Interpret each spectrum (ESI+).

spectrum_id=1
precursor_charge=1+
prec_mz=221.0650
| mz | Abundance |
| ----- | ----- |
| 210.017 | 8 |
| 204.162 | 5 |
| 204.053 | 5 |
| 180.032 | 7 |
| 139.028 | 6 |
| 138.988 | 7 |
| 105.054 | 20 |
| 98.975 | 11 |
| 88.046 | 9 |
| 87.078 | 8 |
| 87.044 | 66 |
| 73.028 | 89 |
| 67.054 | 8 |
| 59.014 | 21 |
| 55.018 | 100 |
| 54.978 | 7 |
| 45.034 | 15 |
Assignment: Likely formula C8H12O7 ([M+H]+, ion C8H13O7+). RT = 4.9 min.
Peak formulas, by exact mass: 45.034: C2H5O+; 55.018: C3H3O+; 67.054: C5H7+; 73.028: C3H5O2+; 87.044: C4H7O2+; 105.054: C4H9O3+

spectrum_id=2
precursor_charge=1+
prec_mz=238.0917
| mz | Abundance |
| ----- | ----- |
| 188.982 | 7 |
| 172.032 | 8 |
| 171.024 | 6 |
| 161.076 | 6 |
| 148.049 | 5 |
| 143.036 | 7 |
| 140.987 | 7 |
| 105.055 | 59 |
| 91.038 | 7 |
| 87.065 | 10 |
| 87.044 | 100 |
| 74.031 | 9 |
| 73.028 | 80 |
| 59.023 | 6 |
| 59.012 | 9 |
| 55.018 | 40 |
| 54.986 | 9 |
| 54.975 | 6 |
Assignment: Likely formula C8H12O7 ([M+NH4]+, ion C8H16NO7+). RT = 5.0 min.
Peak formulas, by exact mass: 55.018: C3H3O+; 59.012: C2H3O2+; 73.028: C3H5O2+; 87.044: C4H7O2+; 91.038: C3H7O3+; 105.055: C4H9O3+

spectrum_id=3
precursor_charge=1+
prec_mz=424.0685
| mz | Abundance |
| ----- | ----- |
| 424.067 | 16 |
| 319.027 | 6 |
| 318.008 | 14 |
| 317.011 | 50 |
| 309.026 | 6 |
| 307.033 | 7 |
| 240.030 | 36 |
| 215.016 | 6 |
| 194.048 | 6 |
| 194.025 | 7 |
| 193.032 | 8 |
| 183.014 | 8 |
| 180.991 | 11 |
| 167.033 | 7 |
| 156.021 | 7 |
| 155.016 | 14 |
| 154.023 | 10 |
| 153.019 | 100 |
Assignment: Likely formula C18H17NO9S ([M+H]+, ion C18H18NO9S+). RT = 5.0 min.
Peak formulas, by exact mass: 153.019: C7H5O4+; 155.016: C7H7O2S+; 167.033: C8H7O4+; 183.014: C4H7O8+; 193.032: C10H9O2S+; 194.025: C9H8NO2S+; 194.048: C6H12NO4S+; 215.016: C12H7O2S+; 309.026: C10H13O9S+; 317.011: C15H9O6S+; 318.008: C14H8NO6S+; 319.027: C15H11O6S+; 424.067: precursor
Chance of each structure for C18H17NO9S [M+H]+: 0.11 NC(CSc1c(C2Oc3cc(O)cc(O)c3C(=O)C2O)ccc(O)c1O)C(=O)O (in silico); 0.03 NC(CSc1cc(C2Oc3cc(O)cc(O)c3C(=O)C2O)cc(O)c1O)C(=O)O (in silico); 0.86 something else

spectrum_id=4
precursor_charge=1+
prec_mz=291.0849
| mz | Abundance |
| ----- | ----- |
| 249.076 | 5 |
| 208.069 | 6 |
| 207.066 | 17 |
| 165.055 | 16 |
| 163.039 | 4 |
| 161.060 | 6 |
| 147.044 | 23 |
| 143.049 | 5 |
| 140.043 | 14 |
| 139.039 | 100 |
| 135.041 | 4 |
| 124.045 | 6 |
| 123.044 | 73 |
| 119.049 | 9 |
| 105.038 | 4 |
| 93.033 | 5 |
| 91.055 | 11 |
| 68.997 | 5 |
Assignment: C15H14O6, [M+H]+: epicatechin or an isomer (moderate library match). Oc1cc(O)c2c(c1)OC(c1ccc(O)c(O)c1)C(O)C2 The spectrum does not separate it from 3`,4,4`,5,7-Pentahydroxyflavan (Oc1cc(O)c2c(c1)OC(c1ccc(O)c(O)c1)CC2O). RT = 5.5 min.
Peak formulas, by exact mass: 68.997: C3HO2+; 91.055: C7H7+; 93.033: C6H5O+; 119.049: C8H7O+; 123.044: C7H7O2+; 139.039: C7H7O3+; 143.049: C10H7O+; 147.044: C9H7O2+; 161.060: C10H9O2+; 163.039: C9H7O3+; 165.055: C9H9O3+; 207.066: C11H11O4+ loss of C4H4O2; 249.076: C13H13O5+ loss of C2H2O

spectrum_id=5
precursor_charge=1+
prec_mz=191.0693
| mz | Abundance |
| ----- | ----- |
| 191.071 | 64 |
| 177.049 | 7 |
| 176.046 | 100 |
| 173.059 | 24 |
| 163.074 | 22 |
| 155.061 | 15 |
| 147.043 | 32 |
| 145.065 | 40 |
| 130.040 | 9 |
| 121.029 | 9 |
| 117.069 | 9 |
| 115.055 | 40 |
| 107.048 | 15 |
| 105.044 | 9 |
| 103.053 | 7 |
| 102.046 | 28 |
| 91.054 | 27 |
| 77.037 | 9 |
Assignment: Composition C11H11O3+; not identified further. RT = 6.3 min.
Peak formulas, by exact mass: 77.037: C6H5+; 91.054: C7H7+; 102.046: C8H6+•; 103.053: C8H7+ loss of C3H4O3; 107.048: C7H7O+ loss of C4H4O2; 115.055: C9H7+ loss of C2H4O3; 117.069: C9H9+ loss of C2H2O3; 121.029: C7H5O2+ loss of C4H6O; 145.065: C10H9O+ loss of CH2O2; 147.043: C9H7O2+ loss of C2H4O; 163.074: C10H11O2+ loss of CO; 173.059: C11H9O2+ loss of H2O; 176.046: C10H8O3+•; 191.071: precursor

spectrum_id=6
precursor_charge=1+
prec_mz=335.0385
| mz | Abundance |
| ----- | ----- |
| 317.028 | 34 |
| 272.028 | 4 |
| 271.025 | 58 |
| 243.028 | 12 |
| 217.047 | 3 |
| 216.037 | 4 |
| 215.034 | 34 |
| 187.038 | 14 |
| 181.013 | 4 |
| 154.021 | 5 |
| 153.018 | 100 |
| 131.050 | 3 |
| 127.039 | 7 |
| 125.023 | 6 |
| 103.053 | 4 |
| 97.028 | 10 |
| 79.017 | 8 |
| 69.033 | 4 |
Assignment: Likely formula C15H10O9 ([M+H]+, ion C15H11O9+). RT = 6.4 min.
Peak formulas, by exact mass: 79.017: C5H3O+; 97.028: C5H5O2+; 125.023: C6H5O3+; 153.018: C7H5O4+; 187.038: C11H7O3+; 215.034: C12H7O4+; 243.028: C13H7O5+ loss of C2H4O4; 317.028: C15H9O8+ loss of H2O

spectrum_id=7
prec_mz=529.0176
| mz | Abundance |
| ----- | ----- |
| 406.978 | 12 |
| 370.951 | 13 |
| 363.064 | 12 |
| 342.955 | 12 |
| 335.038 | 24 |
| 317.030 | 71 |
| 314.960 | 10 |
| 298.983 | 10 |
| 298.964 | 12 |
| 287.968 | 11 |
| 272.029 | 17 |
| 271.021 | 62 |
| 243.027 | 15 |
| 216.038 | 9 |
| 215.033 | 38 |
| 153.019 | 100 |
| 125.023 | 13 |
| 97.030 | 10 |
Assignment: No confident match or formula. RT = 6.5 min

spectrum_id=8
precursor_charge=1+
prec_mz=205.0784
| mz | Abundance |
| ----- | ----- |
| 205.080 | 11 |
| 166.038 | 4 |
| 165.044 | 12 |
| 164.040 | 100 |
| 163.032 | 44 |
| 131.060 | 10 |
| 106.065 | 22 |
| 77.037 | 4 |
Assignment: Likely formula C11H12N2S ([M+H]+, ion C11H13N2S+). RT = 6.6 min.
Peak formulas, by exact mass: 106.065: C7H8N+ loss of C4H5NS; 131.060: C8H7N2+ loss of C3H6S; 163.032: C8H7N2S+ loss of C3H6; 164.040: C8H8N2S+•; 205.080: precursor
Chance of each structure for C11H12N2S [M+H]+: 0.38 6-methyl-2-prop-2-enylsulfanyl-1H-benzimidazole, C=CCSc1nc2ccc(C)cc2[nH]1; 0.04 4-methyl-2-prop-2-enylsulfanyl-1H-benzimidazole, C=CCSc1nc2c(C)cccc2[nH]1; 0.58 something else

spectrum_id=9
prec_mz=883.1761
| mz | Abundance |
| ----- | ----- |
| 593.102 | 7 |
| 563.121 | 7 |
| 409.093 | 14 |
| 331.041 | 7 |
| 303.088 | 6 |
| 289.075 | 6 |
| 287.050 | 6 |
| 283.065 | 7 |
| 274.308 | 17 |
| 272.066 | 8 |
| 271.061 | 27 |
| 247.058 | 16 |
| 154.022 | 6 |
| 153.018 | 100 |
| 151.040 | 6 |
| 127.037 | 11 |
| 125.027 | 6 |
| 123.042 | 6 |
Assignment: No confident match or formula. RT = 6.9 min

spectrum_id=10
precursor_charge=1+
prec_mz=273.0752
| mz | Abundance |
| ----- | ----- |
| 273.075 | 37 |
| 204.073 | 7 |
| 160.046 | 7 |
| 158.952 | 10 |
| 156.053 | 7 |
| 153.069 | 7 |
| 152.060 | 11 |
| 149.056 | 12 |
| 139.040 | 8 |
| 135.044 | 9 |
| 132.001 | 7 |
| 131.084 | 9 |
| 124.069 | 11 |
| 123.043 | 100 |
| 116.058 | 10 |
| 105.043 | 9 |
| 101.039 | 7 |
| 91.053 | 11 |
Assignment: Composition C15H13O5+; not identified further. RT = 6.9 min.
Peak formulas, by exact mass: 91.053: C7H7+; 101.039: C8H5+; 123.043: C7H7O2+; 135.044: C8H7O2+; 153.069: C12H9+; 273.075: precursor

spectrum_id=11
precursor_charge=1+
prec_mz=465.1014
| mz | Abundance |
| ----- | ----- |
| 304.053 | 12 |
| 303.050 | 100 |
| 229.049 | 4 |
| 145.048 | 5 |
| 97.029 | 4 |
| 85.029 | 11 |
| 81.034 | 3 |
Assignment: [M+H]+ of Hyperoside (C21H20O12); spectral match. O=c1c(OC2OC(CO)C(O)C(O)C2O)c(-c2ccc(O)c(O)c2)oc2cc(O)cc(O)c12 The spectrum does not separate it from Isoquercitroside (O=c1c(OC2OC(C(O)CO)C(O)C2O)c(-c2ccc(O)c(O)c2)oc2cc(O)cc(O)c12). RT = 7.1 min.
Peak formulas, by exact mass: 81.034: C5H5O+; 85.029: C4H5O2+; 97.029: C5H5O2+; 229.049: C13H9O4+; 303.050: C15H11O7+

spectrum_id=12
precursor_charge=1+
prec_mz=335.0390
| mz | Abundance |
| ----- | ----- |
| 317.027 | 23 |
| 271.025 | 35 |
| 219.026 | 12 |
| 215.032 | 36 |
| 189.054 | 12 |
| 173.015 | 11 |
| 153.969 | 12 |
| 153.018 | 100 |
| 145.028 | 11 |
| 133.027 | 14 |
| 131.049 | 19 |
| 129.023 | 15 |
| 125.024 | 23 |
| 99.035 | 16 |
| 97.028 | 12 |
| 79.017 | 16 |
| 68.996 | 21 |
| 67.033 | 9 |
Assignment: Likely formula C15H10O9 ([M+H]+, ion C15H11O9+). RT = 7.2 min.
Peak formulas, by exact mass: 68.996: C3HO2+; 79.017: C5H3O+; 97.028: C5H5O2+; 125.024: C6H5O3+; 131.049: C9H7O+; 133.027: C8H5O2+; 145.028: C9H5O2+; 153.018: C7H5O4+; 189.054: C11H9O3+; 215.032: C12H7O4+; 317.027: C15H9O8+ loss of H2O
Chance of each structure for C15H10O9 [M+H]+: 0.09 O=C(c1cc(O)c(O)c(O)c1)C1(O)Oc2cc(O)cc(O)c2C1=O (in silico); 0.06 Hibiscetin, O=c1c(O)c(-c2cc(O)c(O)c(O)c2)oc2c(O)c(O)cc(O)c12; 0.06 O=C(O)CC1OC(=O)C=C1c1oc2cc(O)cc(O)c2c(=O)c1O; 0.05 O=C1C(=O)C(OO)(c2ccc(O)c(O)c2)Oc2cc(O)cc(O)c21; 0.74 something else

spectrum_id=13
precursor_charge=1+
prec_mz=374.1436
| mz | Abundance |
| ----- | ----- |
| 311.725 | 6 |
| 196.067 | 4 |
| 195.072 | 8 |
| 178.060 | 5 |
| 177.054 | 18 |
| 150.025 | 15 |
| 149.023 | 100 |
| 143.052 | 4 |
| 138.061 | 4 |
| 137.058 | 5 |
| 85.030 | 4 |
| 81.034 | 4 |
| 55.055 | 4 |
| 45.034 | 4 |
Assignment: Likely formula C16H20O9 ([M+NH4]+, ion C16H24NO9+). RT = 7.2 min.
Peak formulas, by exact mass: 45.034: C2H5O+; 137.058: C8H9O2+; 149.023: C8H5O3+; 177.054: C10H9O3+
Chance of each structure for C16H20O9 [M+NH4]+: 0.17 CCOC(=O)c1ccccc1C(=O)OC1OC(CO)C(O)C(O)C1O (in silico); 0.83 something else

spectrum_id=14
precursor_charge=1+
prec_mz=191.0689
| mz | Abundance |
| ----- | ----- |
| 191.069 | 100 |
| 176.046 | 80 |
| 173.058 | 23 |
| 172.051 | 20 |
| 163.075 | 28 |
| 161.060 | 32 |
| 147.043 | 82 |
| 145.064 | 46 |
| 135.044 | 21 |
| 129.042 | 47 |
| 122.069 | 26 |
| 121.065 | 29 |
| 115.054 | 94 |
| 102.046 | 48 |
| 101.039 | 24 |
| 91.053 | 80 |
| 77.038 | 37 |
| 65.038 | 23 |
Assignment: Composition C11H11O3+; not identified further. RT = 7.3 min.
Peak formulas, by exact mass: 65.038: C5H5+; 77.038: C6H5+; 91.053: C7H7+; 101.039: C8H5+ loss of C3H6O3; 102.046: C8H6+•; 115.054: C9H7+ loss of C2H4O3; 121.065: C8H9O+ loss of C3H2O2; 135.044: C8H7O2+ loss of C3H4O; 145.064: C10H9O+ loss of CH2O2; 147.043: C9H7O2+ loss of C2H4O; 161.060: C10H9O2+ loss of CH2O; 163.075: C10H11O2+ loss of CO; 172.051: C11H8O2+•; 176.046: C10H8O3+•; 191.069: precursor

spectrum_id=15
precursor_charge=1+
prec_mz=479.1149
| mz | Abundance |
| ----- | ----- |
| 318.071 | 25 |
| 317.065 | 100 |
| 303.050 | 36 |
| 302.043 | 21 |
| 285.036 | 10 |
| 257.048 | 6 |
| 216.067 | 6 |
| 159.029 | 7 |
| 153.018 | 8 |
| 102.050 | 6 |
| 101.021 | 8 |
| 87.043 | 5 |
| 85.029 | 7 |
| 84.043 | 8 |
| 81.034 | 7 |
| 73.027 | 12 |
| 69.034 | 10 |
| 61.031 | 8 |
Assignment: Formula C22H22O12, ion [M+H]+. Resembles Isorhamnetin-3-O-glucoside (COc1cc(-c2oc3cc(O)cc(O)c3c(=O)c2OC2OC(CO)C(O)C(O)C2O)ccc1O) but not peak for peak; possibly an isomer. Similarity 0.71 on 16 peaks. RT = 7.9 min.
Peak formulas, by exact mass: 69.034: C4H5O+; 73.027: C3H5O2+; 81.034: C5H5O+; 85.029: C4H5O2+; 87.043: C4H7O2+; 153.018: C7H5O4+; 285.036: C15H9O6+; 302.043: C15H10O7+•; 303.050: C15H11O7+; 317.065: C16H13O7+

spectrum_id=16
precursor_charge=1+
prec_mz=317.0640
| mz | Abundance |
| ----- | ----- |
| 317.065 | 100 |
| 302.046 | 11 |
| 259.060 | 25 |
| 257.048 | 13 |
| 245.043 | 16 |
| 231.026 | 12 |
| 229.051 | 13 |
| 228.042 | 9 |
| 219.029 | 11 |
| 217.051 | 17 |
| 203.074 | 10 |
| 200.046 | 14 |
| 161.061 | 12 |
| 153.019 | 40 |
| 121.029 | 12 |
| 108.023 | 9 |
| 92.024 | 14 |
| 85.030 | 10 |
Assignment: Composition C16H13O7+; not identified further. RT = 8.0 min.
Peak formulas, by exact mass: 92.024: C6H4O+•; 121.029: C7H5O2+; 153.019: C7H5O4+; 200.046: C12H8O3+•; 219.029: C11H7O5+ loss of C5H6O2; 228.042: C13H8O4+•; 229.051: C13H9O4+ loss of C3H4O3; 245.043: C13H9O5+ loss of C3H4O2; 259.060: C14H11O5+ loss of C2H2O2; 317.065: precursor

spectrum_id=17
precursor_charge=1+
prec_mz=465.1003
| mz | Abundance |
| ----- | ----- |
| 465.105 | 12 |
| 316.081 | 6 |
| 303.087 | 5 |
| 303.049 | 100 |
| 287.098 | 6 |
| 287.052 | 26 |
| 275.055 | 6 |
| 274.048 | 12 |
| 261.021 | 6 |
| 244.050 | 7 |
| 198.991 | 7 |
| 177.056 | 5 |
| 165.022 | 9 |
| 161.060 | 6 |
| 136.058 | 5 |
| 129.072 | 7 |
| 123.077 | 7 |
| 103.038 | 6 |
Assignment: Composition C21H21O12+; not identified further. RT = 8.0 min.
Peak formulas, by exact mass: 103.038: C4H7O3+; 161.060: C10H9O2+; 274.048: C14H10O6+•; 275.055: C14H11O6+; 287.052: C15H11O6+; 303.049: C15H11O7+; 303.087: C16H15O6+; 465.105: precursor

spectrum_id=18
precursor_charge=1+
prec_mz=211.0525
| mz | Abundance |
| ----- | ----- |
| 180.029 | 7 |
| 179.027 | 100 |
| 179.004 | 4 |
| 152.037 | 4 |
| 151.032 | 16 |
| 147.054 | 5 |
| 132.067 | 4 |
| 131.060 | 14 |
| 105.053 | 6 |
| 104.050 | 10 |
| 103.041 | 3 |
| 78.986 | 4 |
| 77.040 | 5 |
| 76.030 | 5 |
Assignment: Likely formula C9H10N2O2S ([M+H]+, ion C9H11N2O2S+). RT = 8.8 min.
Peak formulas, by exact mass: 104.050: C7H6N+; 131.060: C8H7N2+ loss of CH4O2S; 147.054: C8H7N2O+ loss of CH4OS; 151.032: C7H7N2S+ loss of C2H4O2; 179.027: C8H7N2OS+ loss of CH4O

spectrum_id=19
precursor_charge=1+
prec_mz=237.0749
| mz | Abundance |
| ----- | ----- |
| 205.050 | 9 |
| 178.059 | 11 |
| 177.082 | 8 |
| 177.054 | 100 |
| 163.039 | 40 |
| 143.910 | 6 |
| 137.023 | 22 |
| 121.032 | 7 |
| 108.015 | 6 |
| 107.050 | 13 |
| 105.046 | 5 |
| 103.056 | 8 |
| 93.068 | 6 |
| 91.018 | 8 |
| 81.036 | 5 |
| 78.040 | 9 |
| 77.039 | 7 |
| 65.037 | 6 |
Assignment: Likely formula C12H12O5 ([M+H]+, ion C12H13O5+). RT = 8.8 min.
Peak formulas, by exact mass: 77.039: C6H5+; 107.050: C7H7O+; 137.023: C7H5O3+; 163.039: C9H7O3+ loss of C3H6O2; 177.054: C10H9O3+ loss of C2H4O2; 205.050: C11H9O4+ loss of CH4O

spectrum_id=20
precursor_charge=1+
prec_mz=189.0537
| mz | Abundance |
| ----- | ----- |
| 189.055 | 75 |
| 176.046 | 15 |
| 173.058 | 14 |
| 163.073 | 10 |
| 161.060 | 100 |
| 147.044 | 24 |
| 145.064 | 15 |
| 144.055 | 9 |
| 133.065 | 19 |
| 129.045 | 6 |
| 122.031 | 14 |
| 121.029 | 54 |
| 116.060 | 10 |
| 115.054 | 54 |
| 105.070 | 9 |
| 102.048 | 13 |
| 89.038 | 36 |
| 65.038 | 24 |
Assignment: Composition C11H9O3+; not identified further. RT = 9.0 min.
Peak formulas, by exact mass: 65.038: C5H5+; 89.038: C7H5+; 105.070: C8H9+ loss of C3O3; 115.054: C9H7+ loss of C2H2O3; 121.029: C7H5O2+ loss of C4H4O; 133.065: C9H9O+ loss of C2O2; 145.064: C10H9O+ loss of CO2; 147.044: C9H7O2+ loss of C2H2O; 161.060: C10H9O2+ loss of CO; 176.046: C10H8O3+•; 189.055: precursor

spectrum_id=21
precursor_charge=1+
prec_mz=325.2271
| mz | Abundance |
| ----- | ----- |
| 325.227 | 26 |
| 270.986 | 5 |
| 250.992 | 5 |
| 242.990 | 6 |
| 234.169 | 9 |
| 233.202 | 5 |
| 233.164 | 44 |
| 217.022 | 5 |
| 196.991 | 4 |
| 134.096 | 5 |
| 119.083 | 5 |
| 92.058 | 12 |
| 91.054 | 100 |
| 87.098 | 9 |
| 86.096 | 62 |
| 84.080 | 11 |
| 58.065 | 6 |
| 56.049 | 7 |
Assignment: Formula C21H29N2O, ion [M]+. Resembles Denatonium (CC[N+](CC)(CC(=O)Nc1c(C)cccc1C)Cc1ccccc1) but not peak for peak; possibly an isomer. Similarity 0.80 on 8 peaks. RT = 9.1 min.
Peak formulas, by exact mass: 56.049: C3H6N+; 58.065: C3H8N+; 84.080: C5H10N+; 86.096: C5H12N+; 91.054: C7H7+; 233.164: C14H21N2O+ loss of C7H8; 325.227: precursor

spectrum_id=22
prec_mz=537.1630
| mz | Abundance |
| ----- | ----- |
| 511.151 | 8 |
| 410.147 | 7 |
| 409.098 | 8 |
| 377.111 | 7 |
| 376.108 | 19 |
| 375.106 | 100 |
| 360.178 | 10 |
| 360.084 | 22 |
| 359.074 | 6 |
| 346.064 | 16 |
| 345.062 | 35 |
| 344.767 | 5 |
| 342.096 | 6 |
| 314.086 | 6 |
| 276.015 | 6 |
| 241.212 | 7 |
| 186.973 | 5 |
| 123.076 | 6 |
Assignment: Not annotated. RT = 9.9 min

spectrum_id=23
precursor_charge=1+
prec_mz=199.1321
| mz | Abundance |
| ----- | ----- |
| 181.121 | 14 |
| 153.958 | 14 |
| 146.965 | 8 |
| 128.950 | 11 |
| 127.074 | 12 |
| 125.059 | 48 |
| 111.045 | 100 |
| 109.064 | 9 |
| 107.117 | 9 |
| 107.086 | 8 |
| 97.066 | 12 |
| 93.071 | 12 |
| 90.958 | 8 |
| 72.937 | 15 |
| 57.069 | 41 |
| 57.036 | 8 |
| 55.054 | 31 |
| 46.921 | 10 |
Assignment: Composition C11H19O3+; not identified further. RT = 13.0 min.
Peak formulas, by exact mass: 55.054: C4H7+; 57.069: C4H9+; 107.086: C8H11+ loss of C3H8O3; 109.064: C7H9O+ loss of C4H10O2; 111.045: C6H7O2+ loss of C5H12O; 125.059: C7H9O2+ loss of C4H10O; 181.121: C11H17O2+ loss of H2O

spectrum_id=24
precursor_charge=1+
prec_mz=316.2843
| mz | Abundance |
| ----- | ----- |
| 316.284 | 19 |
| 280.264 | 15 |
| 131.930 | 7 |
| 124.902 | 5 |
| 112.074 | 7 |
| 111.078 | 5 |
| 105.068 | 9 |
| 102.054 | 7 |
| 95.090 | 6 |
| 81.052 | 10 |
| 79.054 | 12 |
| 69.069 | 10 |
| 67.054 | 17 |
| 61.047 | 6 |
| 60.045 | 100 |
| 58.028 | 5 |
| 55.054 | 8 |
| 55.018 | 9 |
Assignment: Composition C18H38NO3+; not identified further. RT = 13.6 min.
Peak formulas, by exact mass: 55.018: C3H3O+; 55.054: C4H7+; 58.028: C2H4NO+; 60.045: C2H6NO+; 67.054: C5H7+; 69.069: C5H9+; 79.054: C6H7+; 102.054: C4H8NO2+; 280.264: C18H34NO+ loss of 2 H2O; 316.284: precursor

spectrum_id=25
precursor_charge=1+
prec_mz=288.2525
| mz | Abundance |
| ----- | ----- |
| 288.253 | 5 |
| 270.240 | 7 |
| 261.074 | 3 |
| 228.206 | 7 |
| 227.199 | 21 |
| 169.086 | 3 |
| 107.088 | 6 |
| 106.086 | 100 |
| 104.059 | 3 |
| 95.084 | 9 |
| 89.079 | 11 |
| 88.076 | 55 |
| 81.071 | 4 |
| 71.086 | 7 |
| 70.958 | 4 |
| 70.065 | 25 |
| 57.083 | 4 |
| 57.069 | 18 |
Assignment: Putatively Lauryl diethanolamide (C16H33NO3, [M+H]+): CCCCCCCCCCCC(=O)N(CCO)CCO Chain, branch and double-bond positions are not determined. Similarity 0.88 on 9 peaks. RT = 16.3 min.
Peak formulas, by exact mass: 57.069: C4H9+; 70.065: C4H8N+; 71.086: C5H11+; 81.071: C6H9+; 88.076: C4H10NO+; 95.084: C7H11+; 106.086: C4H12NO2+; 227.199: C14H27O2+ loss of C2H7NO; 270.240: C16H32NO2+ loss of H2O; 288.253: precursor

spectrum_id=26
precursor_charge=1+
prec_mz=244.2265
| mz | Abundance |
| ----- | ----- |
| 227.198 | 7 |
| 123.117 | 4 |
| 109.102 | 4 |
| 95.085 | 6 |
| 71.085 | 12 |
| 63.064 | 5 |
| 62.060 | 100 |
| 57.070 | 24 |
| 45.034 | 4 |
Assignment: N-lauroylethanolamine, C14H29NO2, [M+H]+, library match (level 2). SMILES CCCCCCCCCCCC(=O)NCCO Lipid shorthand: NAE 12:0. Chain, branch and double-bond positions are not determined. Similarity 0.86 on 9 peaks. RT = 16.7 min.
Peak formulas, by exact mass: 57.070: C4H9+; 62.060: C2H8NO+; 71.085: C5H11+; 95.085: C7H11+; 109.102: C8H13+

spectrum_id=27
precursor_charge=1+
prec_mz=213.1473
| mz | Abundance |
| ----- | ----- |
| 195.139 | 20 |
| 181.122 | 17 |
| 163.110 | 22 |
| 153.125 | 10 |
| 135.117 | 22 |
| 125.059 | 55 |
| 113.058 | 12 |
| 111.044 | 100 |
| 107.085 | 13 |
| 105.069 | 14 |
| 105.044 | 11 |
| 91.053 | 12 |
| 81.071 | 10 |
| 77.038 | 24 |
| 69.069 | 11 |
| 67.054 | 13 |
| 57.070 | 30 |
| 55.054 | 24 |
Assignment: Likely formula C12H20O3 ([M+H]+, ion C12H21O3+). RT = 16.7 min.
Peak formulas, by exact mass: 55.054: C4H7+; 57.070: C4H9+; 67.054: C5H7+; 69.069: C5H9+; 77.038: C6H5+; 105.069: C8H9+; 107.085: C8H11+; 111.044: C6H7O2+; 125.059: C7H9O2+ loss of C5H12O; 135.117: C10H15+ loss of C2H6O3; 163.110: C11H15O+ loss of CH6O2; 181.122: C11H17O2+ loss of CH4O; 195.139: C12H19O2+ loss of H2O

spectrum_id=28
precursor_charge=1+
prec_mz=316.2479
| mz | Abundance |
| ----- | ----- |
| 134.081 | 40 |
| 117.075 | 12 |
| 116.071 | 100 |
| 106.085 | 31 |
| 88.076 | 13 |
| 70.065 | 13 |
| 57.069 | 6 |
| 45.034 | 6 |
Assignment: Composition C17H34NO4+; not identified further. RT = 18.9 min.
Peak formulas, by exact mass: 45.034: C2H5O+; 57.069: C4H9+; 70.065: C4H8N+; 88.076: C4H10NO+; 106.085: C4H12NO2+; 116.071: C5H10NO2+; 134.081: C5H12NO3+

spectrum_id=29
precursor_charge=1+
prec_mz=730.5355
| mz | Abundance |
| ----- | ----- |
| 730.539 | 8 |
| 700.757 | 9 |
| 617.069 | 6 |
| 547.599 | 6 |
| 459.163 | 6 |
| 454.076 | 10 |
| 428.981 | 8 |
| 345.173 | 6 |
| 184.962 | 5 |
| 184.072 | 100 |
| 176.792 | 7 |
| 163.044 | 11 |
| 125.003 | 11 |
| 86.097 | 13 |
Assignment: phosphatidylcholine; PC 32:2; C40H76NO8P; [M+H]+. RT = 19.4 min.
Peak formulas, by exact mass: 86.097: C5H12N+; 184.072: C5H15NO4P+; 730.539: precursor

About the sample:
Organism: Nepenthes x ventrata
Instrument: Bruker Daltonics maXis series
Study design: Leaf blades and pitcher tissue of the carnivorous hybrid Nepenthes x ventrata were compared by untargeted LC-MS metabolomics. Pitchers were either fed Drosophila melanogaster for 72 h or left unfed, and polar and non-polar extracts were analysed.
Method: concentrated injection, positive mode
Extract: polar (methanol buffer)
Treatment: untreated (no prey)
Material: pitcher tissue
Time: 72 h
Study: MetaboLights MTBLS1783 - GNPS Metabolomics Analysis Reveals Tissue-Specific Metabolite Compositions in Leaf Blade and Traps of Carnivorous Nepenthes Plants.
